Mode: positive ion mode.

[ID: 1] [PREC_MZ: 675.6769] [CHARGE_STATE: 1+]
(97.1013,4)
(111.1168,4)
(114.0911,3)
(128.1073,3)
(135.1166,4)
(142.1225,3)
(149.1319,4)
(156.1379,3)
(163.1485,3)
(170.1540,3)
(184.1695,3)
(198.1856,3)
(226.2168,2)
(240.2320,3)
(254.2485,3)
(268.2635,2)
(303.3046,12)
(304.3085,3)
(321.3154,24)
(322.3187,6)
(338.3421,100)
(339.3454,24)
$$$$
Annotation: The ion is C44H87N2O2+. Confidence 0.99. RT = 9.2 min.
Assigned peaks: 303.3046 C22H39+ | 321.3154 C22H41O+ | 338.3421 C22H44NO+

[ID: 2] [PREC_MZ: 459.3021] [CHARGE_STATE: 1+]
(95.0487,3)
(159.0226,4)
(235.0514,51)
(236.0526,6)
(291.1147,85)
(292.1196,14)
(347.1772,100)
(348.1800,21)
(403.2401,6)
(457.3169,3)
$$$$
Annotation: Likely formula C28H43O3P ([M+H]+, ion C28H44O3P+). Confidence 0.91. RT = 9.4 min.
Candidates for C28H43O3P [M+H]+, with the chance of each: 0.49 bis(2,4-ditert-butylphenyl) hydrogen phosphite, CC(C)(C)c1ccc(OP(O)Oc2ccc(C(C)(C)C)cc2C(C)(C)C)c(C(C)(C)C)c1 | 0.03 bis(3,5-ditert-butylphenyl) hydrogen phosphite, CC(C)(C)c1cc(OP(O)Oc2cc(C(C)(C)C)cc(C(C)(C)C)c2)cc(C(C)(C)C)c1 | 0.03 bis(3,4-ditert-butylphenyl) hydrogen phosphite, CC(C)(C)c1ccc(OP(O)Oc2ccc(C(C)(C)C)c(C(C)(C)C)c2)cc1C(C)(C)C | 0.45 other
Assigned peaks: 235.0514 C12H12O3P+ | 291.1147 C16H20O3P+ | 347.1772 C20H28O3P+ | 403.2401 C24H36O3P+ loss of C4H8

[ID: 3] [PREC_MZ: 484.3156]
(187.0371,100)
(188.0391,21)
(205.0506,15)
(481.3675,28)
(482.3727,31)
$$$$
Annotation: No confident match or formula. RT = 8.3 min

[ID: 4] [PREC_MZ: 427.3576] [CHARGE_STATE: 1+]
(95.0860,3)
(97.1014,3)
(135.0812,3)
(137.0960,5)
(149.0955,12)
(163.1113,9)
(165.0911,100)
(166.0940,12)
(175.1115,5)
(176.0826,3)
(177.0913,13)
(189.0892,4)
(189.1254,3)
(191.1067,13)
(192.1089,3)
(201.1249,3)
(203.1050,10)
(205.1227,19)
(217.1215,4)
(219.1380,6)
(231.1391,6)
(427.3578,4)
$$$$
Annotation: The ion is C29H47O2+. Confidence 0.94. RT = 8.3 min.
Candidates for C29H46O2 [M+H]+, with the chance of each: 0.48 CC(C)=CCCC(C)=CCCC(C)CCCC1(C)CCc2c(C)c(O)c(C)c(C)c2O1 | 0.52 other
Assigned peaks: 137.0960 C9H13O+ | 149.0955 C10H13O+ | 163.1113 C11H15O+ | 165.0911 C10H13O2+ | 175.1115 C12H15O+ | 177.0913 C11H13O2+ | 191.1067 C12H15O2+ | 205.1227 C13H17O2+ | 219.1380 C14H19O2+ | 427.3578 precursor

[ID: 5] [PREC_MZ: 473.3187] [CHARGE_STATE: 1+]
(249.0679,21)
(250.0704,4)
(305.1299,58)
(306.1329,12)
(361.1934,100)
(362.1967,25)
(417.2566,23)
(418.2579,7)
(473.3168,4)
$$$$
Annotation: Likely formula C29H45O3P ([M+H]+, ion C29H46O3P+). Confidence 0.94. RT = 9.3 min.
Candidates for C29H45O3P [M+H]+, with the chance of each: 0.25 CC(C)(C)c1ccc(OP(C)(=O)Oc2ccc(C(C)(C)C)cc2C(C)(C)C)c(C(C)(C)C)c1 | 0.14 bis(2,4-ditert-butylphenyl) methyl phosphite, COP(Oc1ccc(C(C)(C)C)cc1C(C)(C)C)Oc1ccc(C(C)(C)C)cc1C(C)(C)C | 0.11 Cc1cc(C(C)(C)C)c(OP(O)Oc2ccc(C(C)(C)C)cc2C(C)(C)C)c(C(C)(C)C)c1 | 0.50 other
Assigned peaks: 249.0679 C13H14O3P+ | 305.1299 C17H22O3P+ | 361.1934 C21H30O3P+ | 417.2566 C25H38O3P+ loss of C4H8 | 473.3168 precursor

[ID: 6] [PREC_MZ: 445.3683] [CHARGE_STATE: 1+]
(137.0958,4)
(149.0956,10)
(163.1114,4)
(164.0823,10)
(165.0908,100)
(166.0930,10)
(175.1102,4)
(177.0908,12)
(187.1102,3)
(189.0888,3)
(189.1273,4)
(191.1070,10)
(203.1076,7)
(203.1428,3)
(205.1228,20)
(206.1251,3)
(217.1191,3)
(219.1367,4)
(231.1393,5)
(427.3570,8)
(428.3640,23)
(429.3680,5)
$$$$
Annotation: Likely formula C29H48O3 ([M+H]+, ion C29H49O3+). Confidence 0.85. RT = 9.0 min.
Candidates for C29H48O3 [M+H]+, with the chance of each: 0.17 Cc1c(C)c2c(c(C)c1O)CC(=O)C(C)(CCCC(C)CCCC(C)CCCC(C)C)O2 | 0.06 Cc1c(C)c2c(c(C)c1O)CCC(C)(CCCC(C)CCCC(C)CCCC1(C)CO1)O2 (in silico) | 0.77 other
Assigned peaks: 137.0958 C9H13O+ | 149.0956 C10H13O+ | 163.1114 C11H15O+ | 165.0908 C10H13O2+ | 177.0908 C11H13O2+ | 191.1070 C12H15O2+ | 203.1076 C13H15O2+ | 205.1228 C13H17O2+ | 427.3570 C29H47O2+ loss of H2O | 428.3640 C29H48O2+•

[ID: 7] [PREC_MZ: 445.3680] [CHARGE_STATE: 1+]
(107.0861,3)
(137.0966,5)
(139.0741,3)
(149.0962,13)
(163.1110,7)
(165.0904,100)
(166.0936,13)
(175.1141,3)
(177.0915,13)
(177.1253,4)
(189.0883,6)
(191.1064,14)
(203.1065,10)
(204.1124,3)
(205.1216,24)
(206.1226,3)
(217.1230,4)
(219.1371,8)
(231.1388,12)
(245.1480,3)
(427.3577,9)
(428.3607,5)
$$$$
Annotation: The ion is C29H49O3+. Confidence 1.00. RT = 8.3 min.
Assigned peaks: 137.0966 C9H13O+ | 149.0962 C10H13O+ | 163.1110 C11H15O+ | 165.0904 C10H13O2+ | 177.0915 C11H13O2+ | 191.1064 C12H15O2+ | 203.1065 C13H15O2+ | 205.1216 C13H17O2+ | 217.1230 C14H17O2+ | 219.1371 C14H19O2+ | 231.1388 C15H19O2+ | 427.3577 C29H47O2+ loss of H2O

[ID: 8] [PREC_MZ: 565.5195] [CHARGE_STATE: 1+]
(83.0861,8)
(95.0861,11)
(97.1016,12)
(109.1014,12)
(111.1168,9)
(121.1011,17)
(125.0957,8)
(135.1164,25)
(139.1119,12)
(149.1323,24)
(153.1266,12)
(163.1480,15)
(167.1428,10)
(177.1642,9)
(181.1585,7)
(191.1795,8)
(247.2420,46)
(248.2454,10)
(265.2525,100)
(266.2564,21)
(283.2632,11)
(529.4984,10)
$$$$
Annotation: The ion is C36H69O4+. Confidence 1.00. RT = 8.6 min.
Assigned peaks: 83.0861 C6H11+ | 95.0861 C7H11+ | 97.1016 C7H13+ | 109.1014 C8H13+ | 111.1168 C8H15+ | 121.1011 C9H13+ | 125.0957 C8H13O+ | 135.1164 C10H15+ | 139.1119 C9H15O+ | 149.1323 C11H17+ | 153.1266 C10H17O+ | 163.1480 C12H19+ | 167.1428 C11H19O+ | 177.1642 C13H21+ | 181.1585 C12H21O+ | 191.1795 C14H23+ | 247.2420 C18H31+ | 265.2525 C18H33O+ | 283.2632 C18H35O2+ | 529.4984 C36H65O2+ loss of 2 H2O

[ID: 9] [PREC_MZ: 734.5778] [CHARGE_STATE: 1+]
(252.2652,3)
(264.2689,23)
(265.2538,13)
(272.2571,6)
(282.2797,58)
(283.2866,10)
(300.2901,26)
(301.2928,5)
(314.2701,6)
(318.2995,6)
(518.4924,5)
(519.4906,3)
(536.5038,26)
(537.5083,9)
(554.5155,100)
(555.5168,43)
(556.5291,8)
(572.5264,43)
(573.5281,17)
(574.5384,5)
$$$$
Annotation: Likely formula C40H79NO10 ([M+H]+, ion C40H80NO10+). Confidence 0.99. RT = 9.4 min.
Assigned peaks: 264.2689 C18H34N+ | 282.2797 C18H36NO+ | 300.2901 C18H38NO2+ | 314.2701 C18H36NO3+ | 318.2995 C18H40NO3+ | 536.5038 C34H66NO3+ | 554.5155 C34H68NO4+ | 556.5291 C34H70NO4+ | 572.5264 C34H70NO5+ | 574.5384 C34H72NO5+

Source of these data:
Source: Mus musculus
Mass spectrometer: impact
Study design: Untargeted LC-MS/MS metabolomics of a large set of mouse-derived samples arranged in 96-well plates, with solvent blanks, 50% methanol controls and standard mix QCs.
Method: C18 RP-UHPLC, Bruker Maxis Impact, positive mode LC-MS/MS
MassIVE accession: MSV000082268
